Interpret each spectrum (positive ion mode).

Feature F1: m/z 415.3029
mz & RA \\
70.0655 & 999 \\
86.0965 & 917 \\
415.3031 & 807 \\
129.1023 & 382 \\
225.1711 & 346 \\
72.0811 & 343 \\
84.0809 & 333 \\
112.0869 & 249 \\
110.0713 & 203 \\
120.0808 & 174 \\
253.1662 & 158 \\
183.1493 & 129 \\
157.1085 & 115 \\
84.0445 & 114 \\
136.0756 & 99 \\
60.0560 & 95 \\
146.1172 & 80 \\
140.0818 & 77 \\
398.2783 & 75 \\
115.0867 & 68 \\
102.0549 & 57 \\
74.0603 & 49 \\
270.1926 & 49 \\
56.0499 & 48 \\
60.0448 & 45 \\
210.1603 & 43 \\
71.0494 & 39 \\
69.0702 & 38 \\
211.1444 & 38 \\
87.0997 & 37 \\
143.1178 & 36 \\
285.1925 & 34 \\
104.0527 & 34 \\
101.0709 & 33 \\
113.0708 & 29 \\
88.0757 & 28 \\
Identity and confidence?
C19H39N6O4+; most likely C19H38N6O4 as [M+H]+. No structure assigned. Likely class: Polypeptides. RT 166 s.
Assigned peaks: 56.0499 C3H6N+; 60.0448 C2H6NO+; 70.0655 C4H8N+; 72.0811 C4H10N+; 74.0603 C3H8NO+; 84.0445 C4H6NO+; 84.0809 C5H10N+; 86.0965 C5H12N+; 102.0549 C4H8NO2+; 110.0713 C5H8N3+; 112.0869 C5H10N3+; 115.0867 C5H11N2O+; 120.0808 C8H10N+; 129.1023 C6H13N2O+; 136.0756 C8H10NO+; 140.0818 C6H10N3O+; 146.1172 C7H16NO2+; 157.1085 C6H13N4O+; 183.1493 C10H19N2O+; 210.1603 C11H20N3O+; 225.1711 C11H21N4O+; 253.1662 C12H21N4O2+; 270.1926 C12H24N5O2+; 415.3031 precursor

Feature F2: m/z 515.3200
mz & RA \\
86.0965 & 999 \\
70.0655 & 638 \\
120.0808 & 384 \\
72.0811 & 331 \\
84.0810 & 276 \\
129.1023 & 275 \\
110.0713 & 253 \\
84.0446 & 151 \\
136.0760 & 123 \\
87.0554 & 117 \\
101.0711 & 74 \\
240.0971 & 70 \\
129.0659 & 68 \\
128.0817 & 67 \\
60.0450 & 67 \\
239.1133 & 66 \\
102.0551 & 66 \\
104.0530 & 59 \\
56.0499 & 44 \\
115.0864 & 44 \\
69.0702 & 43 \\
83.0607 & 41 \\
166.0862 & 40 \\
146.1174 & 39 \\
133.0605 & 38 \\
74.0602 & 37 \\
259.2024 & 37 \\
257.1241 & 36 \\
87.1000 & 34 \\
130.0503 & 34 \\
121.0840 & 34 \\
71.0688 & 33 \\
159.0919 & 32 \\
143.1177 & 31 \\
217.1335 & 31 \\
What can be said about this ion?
Ion formula C23H43N6O7+; adduct and structure open. RT 192 s.
Assigned peaks: 56.0499 C3H6N+; 60.0450 C2H6NO+; 69.0702 C5H9+; 70.0655 C4H8N+; 72.0811 C4H10N+; 83.0607 C4H7N2+; 84.0446 C4H6NO+; 84.0810 C5H10N+; 86.0965 C5H12N+; 87.0554 C3H7N2O+; 101.0711 C4H9N2O+; 102.0551 C4H8NO2+; 110.0713 C5H8N3+; 115.0864 C5H11N2O+; 120.0808 C8H10N+; 128.0817 C5H10N3O+; 129.0659 C5H9N2O2+; 129.1023 C6H13N2O+; 136.0760 C8H10NO+; 240.0971 C10H14N3O4+

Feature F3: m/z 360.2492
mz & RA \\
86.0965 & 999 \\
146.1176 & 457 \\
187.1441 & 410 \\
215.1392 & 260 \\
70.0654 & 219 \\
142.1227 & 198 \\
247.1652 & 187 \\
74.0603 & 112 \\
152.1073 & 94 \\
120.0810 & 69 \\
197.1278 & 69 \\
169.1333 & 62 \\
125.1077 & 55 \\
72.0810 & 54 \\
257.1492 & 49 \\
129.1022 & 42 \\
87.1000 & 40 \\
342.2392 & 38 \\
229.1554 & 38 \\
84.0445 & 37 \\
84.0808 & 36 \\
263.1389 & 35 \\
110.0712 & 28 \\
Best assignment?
C17H34N3O5+; most likely C17H33N3O5 as [M+H]+. No structure assigned. Likely class: Polypeptides. RT 198 s.
Assigned peaks: 70.0654 C4H8N+; 72.0810 C4H10N+; 74.0603 C3H8NO+; 86.0965 C5H12N+; 120.0810 C8H10N+; 125.1077 C7H13N2+; 129.1022 C6H13N2O+; 142.1227 C8H16NO+; 146.1176 C7H16NO2+; 152.1073 C9H14NO+; 169.1333 C9H17N2O+; 187.1441 C9H19N2O2+; 197.1278 C10H17N2O2+; 215.1392 C10H19N2O3+; 247.1652 C11H23N2O4+; 257.1492 C12H21N2O4+

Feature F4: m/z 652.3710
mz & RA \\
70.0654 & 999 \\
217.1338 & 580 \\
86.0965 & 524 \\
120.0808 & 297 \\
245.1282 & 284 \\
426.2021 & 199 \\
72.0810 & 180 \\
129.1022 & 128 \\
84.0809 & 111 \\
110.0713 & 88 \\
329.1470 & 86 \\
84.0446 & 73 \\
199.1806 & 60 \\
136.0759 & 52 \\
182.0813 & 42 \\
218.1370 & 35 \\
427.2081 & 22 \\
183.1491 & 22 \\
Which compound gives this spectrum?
C35H50N5O7+; most likely C35H49N5O7 as [M+H]+. No structure assigned. RT 221 s.
Assigned peaks: 70.0654 C4H8N+; 72.0810 C4H10N+; 84.0446 C4H6NO+; 84.0809 C5H10N+; 86.0965 C5H12N+; 110.0713 C5H8N3+; 120.0808 C8H10N+; 129.1022 C6H13N2O+; 136.0759 C8H10NO+; 182.0813 C9H12NO3+; 199.1806 C11H23N2O+; 217.1338 C13H17N2O+; 245.1282 C14H17N2O2+; 426.2021 C23H28N3O5+

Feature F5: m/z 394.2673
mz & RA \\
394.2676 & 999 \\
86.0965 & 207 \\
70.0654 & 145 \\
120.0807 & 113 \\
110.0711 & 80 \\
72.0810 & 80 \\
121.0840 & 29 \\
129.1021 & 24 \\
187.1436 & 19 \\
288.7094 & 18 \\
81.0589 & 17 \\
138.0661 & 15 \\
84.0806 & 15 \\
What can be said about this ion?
C19H37N3NaO4+; most likely C19H37N3O4 as [M+Na]+. No structure assigned. This ion alone may not settle the call. RT 222 s.
Assigned peaks: 70.0654 C4H8N+; 72.0810 C4H10N+; 84.0806 C5H10N+; 86.0965 C5H12N+; 110.0711 C5H8N3+; 120.0807 C8H10N+; 129.1021 C6H13N2O+; 138.0661 C6H8N3O+; 187.1436 C9H19N2O2+; 394.2676 precursor

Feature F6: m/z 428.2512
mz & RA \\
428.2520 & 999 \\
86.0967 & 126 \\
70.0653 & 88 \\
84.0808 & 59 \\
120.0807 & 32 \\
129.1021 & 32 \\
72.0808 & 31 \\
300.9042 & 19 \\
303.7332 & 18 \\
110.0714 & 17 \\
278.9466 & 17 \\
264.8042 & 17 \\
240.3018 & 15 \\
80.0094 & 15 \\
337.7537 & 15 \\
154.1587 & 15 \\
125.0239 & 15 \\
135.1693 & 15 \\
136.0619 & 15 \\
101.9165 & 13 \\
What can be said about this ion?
C22H35N3NaO4+; most likely C22H35N3O4 as [M+Na]+. No structure assigned. Likely class: Polypeptides. This ion alone may not settle the call. RT 234 s.
Assigned peaks: 70.0653 C4H8N+; 72.0808 C4H10N+; 84.0808 C5H10N+; 86.0967 C5H12N+; 110.0714 C5H8N3+; 120.0807 C8H10N+; 125.0239 C6H5O3+; 129.1021 C6H13N2O+; 154.1587 C10H20N+; 428.2520 precursor

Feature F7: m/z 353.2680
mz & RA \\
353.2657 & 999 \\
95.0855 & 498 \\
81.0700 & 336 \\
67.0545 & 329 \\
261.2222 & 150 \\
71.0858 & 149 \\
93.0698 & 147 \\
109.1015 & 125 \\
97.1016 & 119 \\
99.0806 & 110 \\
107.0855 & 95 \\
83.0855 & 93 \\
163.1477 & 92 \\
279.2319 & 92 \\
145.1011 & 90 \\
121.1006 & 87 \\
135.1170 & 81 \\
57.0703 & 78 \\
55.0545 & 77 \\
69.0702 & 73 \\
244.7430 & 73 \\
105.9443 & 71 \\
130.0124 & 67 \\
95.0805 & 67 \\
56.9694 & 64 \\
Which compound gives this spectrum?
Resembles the [M+H-H2O]+ spectrum of MG 18:1 (m/z 339.2894); the precursor differs by +O -H2. (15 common, 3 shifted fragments) Ion formula C21H37O4+. The link is tentative. RT 396 s.
Assigned peaks: 55.0545 C4H7+; 57.0703 C4H9+; 67.0545 C5H7+; 69.0702 C5H9+; 71.0858 C5H11+; 81.0700 C6H9+; 83.0855 C6H11+; 93.0698 C7H9+; 95.0855 C7H11+; 97.1016 C7H13+; 99.0806 C6H11O+; 107.0855 C8H11+; 109.1015 C8H13+; 121.1006 C9H13+; 135.1170 C10H15+; 163.1477 C12H19+; 261.2222 C18H29O+; 279.2319 C18H31O2+; 353.2657 precursor

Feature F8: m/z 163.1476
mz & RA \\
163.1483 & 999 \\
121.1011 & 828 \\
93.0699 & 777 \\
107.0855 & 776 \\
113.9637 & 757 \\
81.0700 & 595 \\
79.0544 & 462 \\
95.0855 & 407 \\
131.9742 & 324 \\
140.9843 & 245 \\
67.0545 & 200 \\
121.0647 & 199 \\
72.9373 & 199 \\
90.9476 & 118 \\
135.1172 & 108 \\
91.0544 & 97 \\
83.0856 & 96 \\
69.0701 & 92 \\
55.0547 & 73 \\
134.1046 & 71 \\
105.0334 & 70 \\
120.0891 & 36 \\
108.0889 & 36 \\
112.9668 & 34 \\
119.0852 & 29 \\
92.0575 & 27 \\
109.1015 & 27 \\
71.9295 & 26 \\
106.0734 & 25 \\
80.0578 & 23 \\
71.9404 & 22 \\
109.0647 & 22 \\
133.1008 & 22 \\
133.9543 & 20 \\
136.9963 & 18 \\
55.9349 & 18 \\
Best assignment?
Ion formula C12H19+; adduct and structure open. RT 432 s.
Assigned peaks: 55.0547 C4H7+; 67.0545 C5H7+; 69.0701 C5H9+; 79.0544 C6H7+; 81.0700 C6H9+; 83.0856 C6H11+; 91.0544 C7H7+; 93.0699 C7H9+; 95.0855 C7H11+; 107.0855 C8H11+; 121.1011 C9H13+; 135.1172 C10H15+; 163.1483 precursor

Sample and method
Organism or sample type: Mus musculus
Instrument: Q Exactive
Preparation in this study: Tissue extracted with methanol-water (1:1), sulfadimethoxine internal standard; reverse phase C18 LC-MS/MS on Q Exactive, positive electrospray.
Run details: extract: methanol-water (1:1); method: reverse phase C18, positive ESI, Q Exactive; material: stomach
Study: ABX 3D Mouse Plates 1-16
